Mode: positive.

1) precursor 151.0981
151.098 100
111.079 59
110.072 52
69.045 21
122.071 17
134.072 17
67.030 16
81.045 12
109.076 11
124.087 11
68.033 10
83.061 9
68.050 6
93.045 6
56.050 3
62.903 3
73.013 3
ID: The ion is C7H11N4+. Confidence 1.00. Retention 9.6 min.
Assigned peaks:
- 56.050: C3H6N+ loss of C4H5N3
- 67.030: C3H3N2+ loss of C4H8N2
- 68.050: C4H6N+ loss of C3H5N3
- 69.045: C3H5N2+ loss of C4H6N2
- 81.045: C4H5N2+ loss of C3H6N2
- 83.061: C4H7N2+ loss of C3H4N2
- 93.045: C5H5N2+ loss of C2H6N2
- 109.076: C6H9N2+ loss of CH2N2
- 110.072: C5H8N3+ loss of C2H3N
- 122.071: C6H8N3+ loss of CH3N
- 124.087: C6H10N3+ loss of HCN
- 134.072: C7H8N3+ loss of NH3
- 151.098: C7H11N4+ precursor

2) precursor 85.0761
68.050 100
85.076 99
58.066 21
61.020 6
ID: Likely formula C4H8N2 ([M+H]+, ion C4H9N2+). Confidence 0.92. Retention 9.7 min.
Assigned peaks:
- 58.066: C3H8N+ loss of HCN
- 68.050: C4H6N+ loss of NH3
- 85.076: C4H9N2+ precursor

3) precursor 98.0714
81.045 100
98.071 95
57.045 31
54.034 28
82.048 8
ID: The ion is C4H8N3+. Confidence 1.00. Retention 9.6 min.
Assigned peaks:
- 54.034: C3H4N+ loss of CH4N2
- 57.045: C2H5N2+ loss of C2H3N
- 81.045: C4H5N2+ loss of NH3
- 98.071: C4H8N3+ precursor

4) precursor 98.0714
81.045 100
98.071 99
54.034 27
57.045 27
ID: The ion is C4H8N3+. Confidence 1.00. Retention 9.6 min.
Assigned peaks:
- 54.034: C3H4N+ loss of CH4N2
- 57.045: C2H5N2+ loss of C2H3N
- 81.045: C4H5N2+ loss of NH3
- 98.071: C4H8N3+ precursor

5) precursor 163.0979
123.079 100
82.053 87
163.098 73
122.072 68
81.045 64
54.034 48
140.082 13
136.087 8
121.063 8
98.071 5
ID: The ion is C8H11N4+. Confidence 1.00. Retention 9.6 min.
Assigned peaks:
- 54.034: C3H4N+
- 81.045: C4H5N2+ loss of C4H6N2
- 98.071: C4H8N3+ loss of C4H3N
- 122.072: C6H8N3+ loss of C2H3N
- 123.079: C6H9N3+•
- 136.087: C7H10N3+ loss of HCN
- 163.098: C8H11N4+ precursor

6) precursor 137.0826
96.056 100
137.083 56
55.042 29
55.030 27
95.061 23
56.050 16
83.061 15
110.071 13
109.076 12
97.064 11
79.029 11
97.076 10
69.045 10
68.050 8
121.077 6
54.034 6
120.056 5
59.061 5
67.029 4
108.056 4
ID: The ion is C6H9N4+. Confidence 0.99. Retention 9.6 min.
Assigned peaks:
- 54.034: C3H4N+ loss of C3H5N3
- 55.030: C2H3N2+ loss of C4H6N2
- 56.050: C3H6N+ loss of C3H3N3
- 59.061: C2H7N2+ loss of C4H2N2
- 67.029: C3H3N2+ loss of C3H6N2
- 68.050: C4H6N+ loss of C2H3N3
- 69.045: C3H5N2+ loss of C3H4N2
- 79.029: C4H3N2+ loss of C2H6N2
- 83.061: C4H7N2+ loss of C2H2N2
- 95.061: C5H7N2+ loss of CH2N2
- 96.056: C4H6N3+ loss of C2H3N
- 97.076: C5H9N2+ loss of CN2
- 108.056: C5H6N3+ loss of CH3N
- 110.071: C5H8N3+ loss of HCN
- 120.056: C6H6N3+ loss of NH3
- 137.083: C6H9N4+ precursor

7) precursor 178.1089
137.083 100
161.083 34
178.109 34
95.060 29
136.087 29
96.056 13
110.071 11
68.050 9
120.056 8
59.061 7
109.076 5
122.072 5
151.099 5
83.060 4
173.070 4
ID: The ion is C8H12N5+. Confidence 1.00. Retention 9.6 min.
Assigned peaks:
- 59.061: C2H7N2+
- 68.050: C4H6N+
- 83.060: C4H7N2+ loss of C4H5N3
- 95.060: C5H7N2+ loss of C3H5N3
- 96.056: C4H6N3+ loss of C4H6N2
- 109.076: C6H9N2+ loss of C2H3N3
- 110.071: C5H8N3+ loss of C3H4N2
- 120.056: C6H6N3+ loss of C2H6N2
- 122.072: C6H8N3+ loss of C2H4N2
- 136.087: C7H10N3+ loss of CH2N2
- 137.083: C6H9N4+ loss of C2H3N
- 151.099: C7H11N4+ loss of HCN
- 161.083: C8H9N4+ loss of NH3
- 178.109: C8H12N5+ precursor

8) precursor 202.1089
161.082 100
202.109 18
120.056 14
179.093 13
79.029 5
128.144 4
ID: The ion is C10H12N5+. Confidence 0.99. Retention 9.7 min.
Assigned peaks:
- 79.029: C4H3N2+
- 120.056: C6H6N3+ loss of C4H6N2
- 161.082: C8H9N4+ loss of C2H3N
- 202.109: C10H12N5+ precursor

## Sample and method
Organism or sample type: Homo sapiens
Instrument: Q Exactive
Study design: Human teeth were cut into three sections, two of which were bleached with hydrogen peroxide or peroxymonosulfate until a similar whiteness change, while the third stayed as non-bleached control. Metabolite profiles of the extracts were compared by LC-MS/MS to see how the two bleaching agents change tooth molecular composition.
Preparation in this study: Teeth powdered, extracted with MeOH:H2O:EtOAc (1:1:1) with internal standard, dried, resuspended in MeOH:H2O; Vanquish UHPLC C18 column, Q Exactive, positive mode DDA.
Treatment: hydrogen peroxide bleaching
Method: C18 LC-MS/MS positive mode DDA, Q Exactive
Material: tooth crown (enamel and dentin)
Data set: phase 3 300 human teeth samples
Accession: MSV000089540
